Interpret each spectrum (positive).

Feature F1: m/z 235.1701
Low [below 10%]	95.086 [C7H11+] 121.101 [C9H13+] 147.091 149.096 [C10H13O+] 157.101 [C12H13+] 189.127 [C13H17O+] 199.148 [C15H19+]
Mid [10-30%]	105.070 [C8H9+] 107.086 [C8H11+] 119.085 [C9H11+] 121.065 [C8H9O+] 131.085 [C10H11+] 133.101 [C10H13+] 147.080 [C10H11O+] 147.116 [C11H15+] 173.132 [C13H17+] 175.148 [C13H19+] 189.163 [C14H21+] 191.142 [C13H19O+]
High [30-70%]	217.158 [C15H21O+]
Top [above 70% of base peak]	235.169 [C15H23O2+ (precursor)]
-> Composition C15H23O2+; not identified further. Class: Prenol lipids. (p = 1.00). Retention time: 2192 s.
Candidates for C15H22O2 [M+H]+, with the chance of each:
4-hydroxy-2,6,9,9-tetramethylcycloundeca-2,6,10-trien-1-one, CC1=CCC(C)(C)C=CC(=O)C(C)=CC(O)C1 17%
Polygodial, CC1(C)CCCC2(C)C(C=O)C(C=O)=CCC12 5%
C=C(C)C1CC(=O)C2=CCC(O)C(C)C2(C)C1 3%
something else 75%

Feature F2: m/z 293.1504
Low [below 10%]	69.071 134.060 [C8H8NO+] 161.071 183.962 191.081 [C10H11N2O2+] 229.133 [C14H17N2O+] 247.040 275.124
Mid [10-30%]	152.070 [C8H10NO2+] 179.081 [C9H11N2O2+] 180.065 [C9H10NO3+]
Top [above 70% of base peak]	247.143 [C14H19N2O2+]
-> Ion C15H21N2O4+, likely [M+H]+ of C15H20N2O4; structure open. (p = 0.88). Retention time: 2198 s.

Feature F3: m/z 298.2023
Mid [10-30%]	60.045 [C2H6NO+] 81.070 [C6H9+] 93.070 [C7H9+] 95.086 [C7H11+] 109.101 [C8H13+] 119.086 [C9H11+] 122.060 [C7H8NO+] 133.101 [C10H13+] 154.086 [C8H12NO2+] 161.132 [C12H17+] 164.070 193.158 [C13H21O+] 203.143 [C14H19O+] 280.191 [C16H26NO3+]
High [30-70%]	220.169 [C14H22NO+] 221.152 [C14H21O2+] 234.185 [C15H24NO+] 238.179 [C14H24NO2+]
Top [above 70% of base peak]	175.148 [C13H19+] 192.174 [C13H22N+] 252.195 [C15H26NO2+] 262.179 [C16H24NO2+]
-> Ion C16H28NO4+, likely [M+H]+ of C16H27NO4; structure open. (p = 0.83). Retention time: 2191 s.

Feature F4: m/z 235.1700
Low [below 10%]	57.071 [C4H9+] 121.101 [C9H13+] 131.086 [C10H11+] 147.117 [C11H15+] 157.101 [C12H13+] 159.116 [C12H15+] 165.090 [C10H13O2+] 169.850 177.127 [C12H17O+] 191.142 [C13H19O+] 199.148 [C15H19+]
Mid [10-30%]	105.070 [C8H9+] 119.085 [C9H11+] 121.065 [C8H9O+] 133.101 [C10H13+] 147.080 [C10H11O+] 173.132 [C13H17+] 175.148 [C13H19+] 189.164 [C14H21+]
High [30-70%]	217.158 [C15H21O+]
Top [above 70% of base peak]	235.168 [C15H23O2+ (precursor)]
-> Composition C15H23O2+; not identified further. Class: Prenol lipids. (p = 1.00). Retention time: 2201 s.
Candidates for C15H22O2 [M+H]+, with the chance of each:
4-hydroxy-2,6,9,9-tetramethylcycloundeca-2,6,10-trien-1-one, CC1=CCC(C)(C)C=CC(=O)C(C)=CC(O)C1 17%
Polygodial, CC1(C)CCCC2(C)C(C=O)C(C=O)=CCC12 3%
something else 80%

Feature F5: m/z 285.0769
Low [below 10%]	61.951 68.998 [C3HO2+] 85.047 100.079 180.836 238.062 249.054 [C16H9O3+] 271.112
Mid [10-30%]	201.054 [C12H9O3+] 211.075 [C14H11O2+] 243.064 [C14H11O4+]
High [30-70%]	239.070 [C15H11O3+] 285.075 [C16H13O5+ (precursor)]
Top [above 70% of base peak]	267.064 [C16H11O4+]
-> Putatively 2-(4,5-dihydroxy-2-methylnaphthalen-1-yl)-6-hydroxypyran-4-one (C16H12O5, [M+H]+): Cc1cc(O)c2c(O)cccc2c1-c1cc(=O)cc(O)o1 The isomer Dehydromutactin (Cc1cc(O)c2c(O)cccc2c1-c1cc(O)cc(=O)o1) fits about as well. Compound class: Benzenoids / Naphthalenes. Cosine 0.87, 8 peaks. Retention time: 2189 s.

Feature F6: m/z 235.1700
Low [below 10%]	83.086 [C6H11+] 95.086 [C7H11+] 121.101 [C9H13+] 123.080 [C8H11O+] 131.085 [C10H11+] 147.117 [C11H15+] 159.117 [C12H15+] 175.111 [C12H15O+] 177.127 [C12H17O+]
Mid [10-30%]	105.070 [C8H9+] 119.085 [C9H11+] 121.064 [C8H9O+] 133.101 [C10H13+] 147.080 [C10H11O+] 173.132 [C13H17+] 175.148 [C13H19+] 189.164 [C14H21+] 199.148 [C15H19+]
High [30-70%]	217.158 [C15H21O+]
Top [above 70% of base peak]	235.169 [C15H23O2+ (precursor)]
-> Ion C15H23O2+, likely [M+H]+ of C15H22O2; structure open. Class: Prenol lipids. (p = 0.91). Retention time: 2204 s.
Candidates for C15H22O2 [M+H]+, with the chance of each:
Polygodial, CC1(C)CCCC2(C)C(C=O)C(C=O)=CCC12 7%
Postinin A, CC(C)C1CC(O)C2(C)C3CC=C(C=O)C2C13 5%
something else 88%

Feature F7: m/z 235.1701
Low [below 10%]	91.054 [C7H7+] 93.070 [C7H9+] 95.086 [C7H11+] 107.086 [C8H11+] 121.101 [C9H13+] 131.085 [C10H11+] 135.116 [C10H15+] 161.132 [C12H17+] 177.127 [C12H17O+]
Mid [10-30%]	105.070 [C8H9+] 119.086 [C9H11+] 121.065 [C8H9O+] 133.101 [C10H13+] 147.080 [C10H11O+] 147.116 [C11H15+] 173.132 [C13H17+] 175.148 [C13H19+] 189.163 [C14H21+] 191.143 [C13H19O+] 199.147 [C15H19+]
High [30-70%]	217.158 [C15H21O+]
Top [above 70% of base peak]	235.168 [C15H23O2+ (precursor)]
-> Composition C15H23O2+; not identified further. Class: Prenol lipids. (p = 1.00). Retention time: 2199 s.

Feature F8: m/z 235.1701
Low [below 10%]	55.055 [C4H7+] 93.070 [C7H9+] 121.101 [C9H13+] 131.086 [C10H11+] 135.117 [C10H15+] 161.095 [C11H13O+] 189.128 [C13H17O+] 191.142 [C13H19O+] 199.147 [C15H19+]
Mid [10-30%]	105.070 [C8H9+] 119.086 [C9H11+] 121.065 [C8H9O+] 133.101 [C10H13+] 147.080 [C10H11O+] 147.116 [C11H15+] 173.132 [C13H17+] 175.148 [C13H19+] 189.163 [C14H21+]
High [30-70%]	217.158 [C15H21O+]
Top [above 70% of base peak]	235.169 [C15H23O2+ (precursor)]
-> Ion C15H23O2+, likely [M+H]+ of C15H22O2; structure open. Class: Prenol lipids. (p = 0.91). Retention time: 2196 s.
Candidates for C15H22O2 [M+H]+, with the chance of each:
Polygodial, CC1(C)CCCC2(C)C(C=O)C(C=O)=CCC12 34%
something else 66%

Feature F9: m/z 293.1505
Low [below 10%]	69.071 134.060 [C8H8NO+] 191.081 [C10H11N2O2+] 229.133 [C14H17N2O+] 248.165 275.123 286.914
Mid [10-30%]	152.070 [C8H10NO2+] 180.065 [C9H10NO3+]
High [30-70%]	179.081 [C9H11N2O2+]
Top [above 70% of base peak]	247.143 [C14H19N2O2+]
-> Ion C15H21N2O4+, likely [M+H]+ of C15H20N2O4; structure open. Class: Carboxylic acids and derivatives. (p = 0.96). Retention time: 2193 s.
Candidates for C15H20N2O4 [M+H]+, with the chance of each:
CCC(C)C(NC(=O)c1cc2c(cn1)OCCC2)C(=O)O 41%
something else 59%

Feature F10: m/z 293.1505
Low [below 10%]	59.955 69.070 91.885 92.872 134.060 135.912 191.081 [C10H11N2O2+] 229.132 [C14H17N2O+]
Mid [10-30%]	152.070 [C8H10NO2+] 179.080 [C9H11N2O2+] 180.065 [C9H10NO3+]
Top [above 70% of base peak]	247.143 [C14H19N2O2+]
-> Ion C15H21N2O4+, likely [M+H]+ of C15H20N2O4; structure open. (p = 0.89). Retention time: 2197 s.

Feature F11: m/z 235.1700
Low [below 10%]	57.071 [C4H9+] 91.879 93.071 [C7H9+] 107.086 [C8H11+] 109.102 [C8H13+] 119.085 [C9H11+] 131.085 [C10H11+] 147.117 [C11H15+] 161.132 [C12H17+] 165.091 [C10H13O2+] 171.116 [C13H15+] 191.142 [C13H19O+] 199.148 [C15H19+]
Mid [10-30%]	105.070 [C8H9+] 121.065 [C8H9O+] 133.101 [C10H13+] 147.080 [C10H11O+] 173.132 [C13H17+] 175.148 [C13H19+] 189.163 [C14H21+] 217.158 [C15H21O+]
Top [above 70% of base peak]	235.169 [C15H23O2+ (precursor)]
-> Ion C15H23O2+, likely [M+H]+ of C15H22O2; structure open. (p = 0.85). Retention time: 2200 s.
Candidates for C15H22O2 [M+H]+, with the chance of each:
Polygodial, CC1(C)CCCC2(C)C(C=O)C(C=O)=CCC12 16%
something else 84%

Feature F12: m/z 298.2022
Mid [10-30%]	60.045 [C2H6NO+] 81.070 [C6H9+] 91.055 [C7H7+] 95.086 [C7H11+] 119.086 [C9H11+] 122.060 [C7H8NO+] 133.101 [C10H13+] 154.086 [C8H12NO2+] 161.132 [C12H17+] 164.071 193.158 [C13H21O+] 210.185 [C13H24NO+] 234.184 [C15H24NO+] 239.163 [C14H23O3+] 280.190 [C16H26NO3+]
High [30-70%]	220.169 [C14H22NO+] 221.153 [C14H21O2+] 238.179 [C14H24NO2+] 252.195 [C15H26NO2+]
Top [above 70% of base peak]	175.148 [C13H19+] 192.174 [C13H22N+] 262.179 [C16H24NO2+]
-> Ion C16H28NO4+, likely [M+H]+ of C16H27NO4; structure open. (p = 0.83). Retention time: 2188 s.

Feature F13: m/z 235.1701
Low [below 10%]	91.055 [C7H7+] 95.086 [C7H11+] 121.101 [C9H13+] 147.116 [C11H15+] 159.117 [C12H15+] 165.091 [C10H13O2+] 175.112 [C12H15O+] 177.127 [C12H17O+] 193.159 [C13H21O+] 199.149 [C15H19+]
Mid [10-30%]	105.070 [C8H9+] 119.086 [C9H11+] 121.065 [C8H9O+] 131.085 [C10H11+] 133.101 [C10H13+] 147.080 [C10H11O+] 173.132 [C13H17+] 175.148 [C13H19+] 189.163 [C14H21+] 191.142 [C13H19O+]
High [30-70%]	217.158 [C15H21O+]
Top [above 70% of base peak]	235.169 [C15H23O2+ (precursor)]
-> Composition C15H23O2+; not identified further. Class: Prenol lipids. (p = 1.00). Retention time: 2198 s.
Candidates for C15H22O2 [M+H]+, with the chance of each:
4-hydroxy-2,6,9,9-tetramethylcycloundeca-2,6,10-trien-1-one, CC1=CCC(C)(C)C=CC(=O)C(C)=CC(O)C1 6%
Polygodial, CC1(C)CCCC2(C)C(C=O)C(C=O)=CCC12 5%
something else 89%

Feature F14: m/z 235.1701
Low [below 10%]	95.086 [C7H11+] 107.086 [C8H11+] 121.101 [C9H13+] 159.117 [C12H15+] 161.131 [C12H17+] 177.126 [C12H17O+] 191.143 [C13H19O+] 193.159 [C13H21O+] 199.148 [C15H19+] 207.175 [C14H23O+]
Mid [10-30%]	105.070 [C8H9+] 119.086 [C9H11+] 121.065 [C8H9O+] 131.085 [C10H11+] 133.101 [C10H13+] 147.080 [C10H11O+] 147.116 [C11H15+] 173.132 [C13H17+] 175.148 [C13H19+] 189.163 [C14H21+]
High [30-70%]	217.158 [C15H21O+]
Top [above 70% of base peak]	235.168 [C15H23O2+ (precursor)]
-> Composition C15H23O2+; not identified further. Class: Prenol lipids. (p = 1.00). Retention time: 2190 s.

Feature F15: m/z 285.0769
Low [below 10%]	199.075 [C13H11O2+]
Mid [10-30%]	201.054 [C12H9O3+] 211.074 [C14H11O2+] 243.064 [C14H11O4+]
High [30-70%]	239.069 [C15H11O3+] 285.075 [C16H13O5+ (precursor)]
Top [above 70% of base peak]	267.064 [C16H11O4+]
-> Neutral formula C16H12O5 ([M+H]+); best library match 2-(4,5-dihydroxy-2-methylnaphthalen-1-yl)-6-hydroxypyran-4-one, SMILES Cc1cc(O)c2c(O)cccc2c1-c1cc(=O)cc(O)o1. The spectrum does not separate it from Dehydromutactin (Cc1cc(O)c2c(O)cccc2c1-c1cc(O)cc(=O)o1). (Benzenoids > Naphthalenes). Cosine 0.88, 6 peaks. Retention time: 2191 s.

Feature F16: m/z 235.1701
Low [below 10%]	91.878 107.085 [C8H11+] 109.101 [C8H13+] 131.085 [C10H11+] 135.117 [C10H15+] 137.096 [C9H13O+] 147.116 [C11H15+] 157.100 [C12H13+] 161.095 [C11H13O+] 165.090 [C10H13O2+] 177.127 [C12H17O+] 199.148 [C15H19+]
Mid [10-30%]	105.070 [C8H9+] 119.086 [C9H11+] 121.065 [C8H9O+] 133.101 [C10H13+] 147.080 [C10H11O+] 173.132 [C13H17+] 175.147 [C13H19+] 189.163 [C14H21+]
High [30-70%]	217.158 [C15H21O+]
Top [above 70% of base peak]	235.169 [C15H23O2+ (precursor)]
-> Composition C15H23O2+; not identified further. Class: Prenol lipids. (p = 1.00). Retention time: 2205 s.

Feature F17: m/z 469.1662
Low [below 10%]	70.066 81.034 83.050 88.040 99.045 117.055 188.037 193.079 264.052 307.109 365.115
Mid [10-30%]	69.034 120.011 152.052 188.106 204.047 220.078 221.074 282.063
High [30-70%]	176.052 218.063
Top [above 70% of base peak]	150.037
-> Not annotated. Retention time: 2200 s.

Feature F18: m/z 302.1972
Low [below 10%]	67.055 [C5H7+] 70.029 [C3H4NO+] 71.050 [C4H7O+] 81.071 [C6H9+] 93.070 107.086 109.101 119.086 [C9H11+] 123.117 135.117 153.127 [C10H17O+] 175.147 [C13H19+] 203.142 [C14H19O+] 248.165 [C15H22NO2+]
Mid [10-30%]	95.086 [C7H11+] 106.050 [C3H8NO3+] 161.132 [C12H17+] 210.185 [C13H24NO+] 212.201 [C13H26NO+] 220.169 [C14H22NO+]
High [30-70%]	266.174 [C15H24NO3+]
Top [above 70% of base peak]	238.180 [C14H24NO2+]
-> Ion C15H28NO5+, likely [M+H]+ of C15H27NO5; structure open. (p = 0.97). Retention time: 2197 s.

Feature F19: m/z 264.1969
Low [below 10%]	50.023 97.869 135.116 [C10H15+] 145.100 [C11H13+] 164.143 [C11H18N+] 177.162 [C13H21+] 187.147 [C14H19+] 223.169 [C14H23O2+]
Mid [10-30%]	147.117 [C11H15+] 194.190 [C13H24N+] 246.186 [C16H24NO+]
Top [above 70% of base peak]	205.158 [C14H21O+] 222.184 [C14H24NO+] 264.195 [C16H26NO2+ (precursor)]
-> Composition C16H26NO2+; not identified further. (p = 1.00). Retention time: 2203 s.

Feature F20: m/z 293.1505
Low [below 10%]	69.071 91.885 134.060 135.010 136.075 161.070 191.081 [C10H11N2O2+] 223.870 229.133 [C14H17N2O+] 248.164
Mid [10-30%]	152.070 [C8H10NO2+] 179.081 [C9H11N2O2+] 180.065 [C9H10NO3+]
Top [above 70% of base peak]	247.143 [C14H19N2O2+]
-> Ion C15H21N2O4+, likely [M+H]+ of C15H20N2O4; structure open. Class: Carboxylic acids and derivatives. (p = 0.96). Retention time: 2195 s.
Candidates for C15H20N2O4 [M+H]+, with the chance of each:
CCC(C)C(NC(=O)c1cc2c(cn1)OCCC2)C(=O)O 41%
something else 59%

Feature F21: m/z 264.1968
Low [below 10%]	52.935 54.030 56.046 145.100 [C11H13+] 153.127 [C10H17O+] 177.163 [C13H21+] 255.906 261.227
Mid [10-30%]	147.116 [C11H15+] 187.148 [C14H19+] 194.190 [C13H24N+] 246.184 [C16H24NO+]
High [30-70%]	264.195 [C16H26NO2+ (precursor)]
Top [above 70% of base peak]	205.158 [C14H21O+] 222.185 [C14H24NO+]
-> Ion C16H26NO2+, likely [M+H]+ of C16H25NO2; structure open. (p = 0.92). Retention time: 2201 s.

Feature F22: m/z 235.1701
Low [below 10%]	81.070 [C6H9+] 91.884 93.070 [C7H9+] 95.085 [C7H11+] 97.065 [C6H9O+] 121.101 [C9H13+] 175.113 [C12H15O+] 177.127 [C12H17O+]
Mid [10-30%]	105.070 [C8H9+] 119.085 [C9H11+] 121.065 [C8H9O+] 131.085 [C10H11+] 133.101 [C10H13+] 147.080 [C10H11O+] 147.116 [C11H15+] 173.133 [C13H17+] 175.148 [C13H19+] 189.164 [C14H21+] 191.142 [C13H19O+] 199.147 [C15H19+]
High [30-70%]	217.158 [C15H21O+]
Top [above 70% of base peak]	235.169 [C15H23O2+ (precursor)]
-> Composition C15H23O2+; not identified further. Class: Prenol lipids. (p = 1.00). Retention time: 2189 s.
Candidates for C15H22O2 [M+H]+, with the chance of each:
4-hydroxy-2,6,9,9-tetramethylcycloundeca-2,6,10-trien-1-one, CC1=CCC(C)(C)C=CC(=O)C(C)=CC(O)C1 27%
something else 73%

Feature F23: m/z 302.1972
Low [below 10%]	67.055 [C5H7+] 70.030 [C3H4NO+] 71.050 [C4H7O+] 81.070 [C6H9+] 93.070 [C7H9+] 106.050 [C3H8NO3+] 107.085 [C8H11+] 109.101 [C8H13+] 133.101 [C10H13+] 150.091 [C9H12NO+] 161.132 [C12H17+] 192.174 [C13H22N+] 196.169 248.165 [C15H22NO2+]
Mid [10-30%]	95.086 [C7H11+] 175.147 [C13H19+] 203.142 [C14H19O+] 210.185 [C13H24NO+] 212.200 [C13H26NO+]
High [30-70%]	220.169 [C14H22NO+] 266.174 [C15H24NO3+]
Top [above 70% of base peak]	238.179 [C14H24NO2+]
-> Ion C15H28NO5+, likely [M+H]+ of C15H27NO5; structure open. (p = 0.97). Retention time: 2195 s.

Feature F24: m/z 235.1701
Low [below 10%]	57.071 [C4H9+] 67.896 73.029 [C3H5O2+] 74.940 93.070 [C7H9+] 121.101 [C9H13+] 131.086 [C10H11+] 137.095 [C9H13O+] 157.100 [C12H13+] 177.127 [C12H17O+] 199.148 [C15H19+]
Mid [10-30%]	105.070 [C8H9+] 119.086 [C9H11+] 121.065 [C8H9O+] 133.101 [C10H13+] 147.080 [C10H11O+] 147.117 [C11H15+] 173.132 [C13H17+] 175.147 [C13H19+] 189.163 [C14H21+]
High [30-70%]	217.158 [C15H21O+]
Top [above 70% of base peak]	235.169 [C15H23O2+ (precursor)]
-> Ion C15H23O2+, likely [M+H]+ of C15H22O2; structure open. Class: Prenol lipids. (p = 0.91). Retention time: 2203 s.

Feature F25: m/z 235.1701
Low [below 10%]	107.086 [C8H11+] 111.905 121.101 [C9H13+] 149.096 [C10H13O+] 157.101 [C12H13+] 161.132 [C12H17+] 175.110 [C12H15O+]
Mid [10-30%]	105.070 [C8H9+] 119.085 [C9H11+] 121.065 [C8H9O+] 131.085 [C10H11+] 133.101 [C10H13+] 147.080 [C10H11O+] 147.117 [C11H15+] 173.132 [C13H17+] 175.148 [C13H19+] 189.163 [C14H21+] 191.142 [C13H19O+] 199.148 [C15H19+]
High [30-70%]	217.158 [C15H21O+]
Top [above 70% of base peak]	235.169 [C15H23O2+ (precursor)]
-> Composition C15H23O2+; not identified further. Class: Prenol lipids. (p = 1.00). Retention time: 2191 s.
Candidates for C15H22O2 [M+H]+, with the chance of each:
4-hydroxy-2,6,9,9-tetramethylcycloundeca-2,6,10-trien-1-one, CC1=CCC(C)(C)C=CC(=O)C(C)=CC(O)C1 17%
Polygodial, CC1(C)CCCC2(C)C(C=O)C(C=O)=CCC12 4%
something else 79%

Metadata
Sample origin: Streptomyces coelicolor
Acquired on: Diones UltiMate 3000
Preparation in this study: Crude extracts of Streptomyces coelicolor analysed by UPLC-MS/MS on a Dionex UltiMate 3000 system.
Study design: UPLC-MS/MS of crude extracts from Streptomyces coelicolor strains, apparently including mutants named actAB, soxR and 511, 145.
Study: Streptomyces data August 2019
Accession: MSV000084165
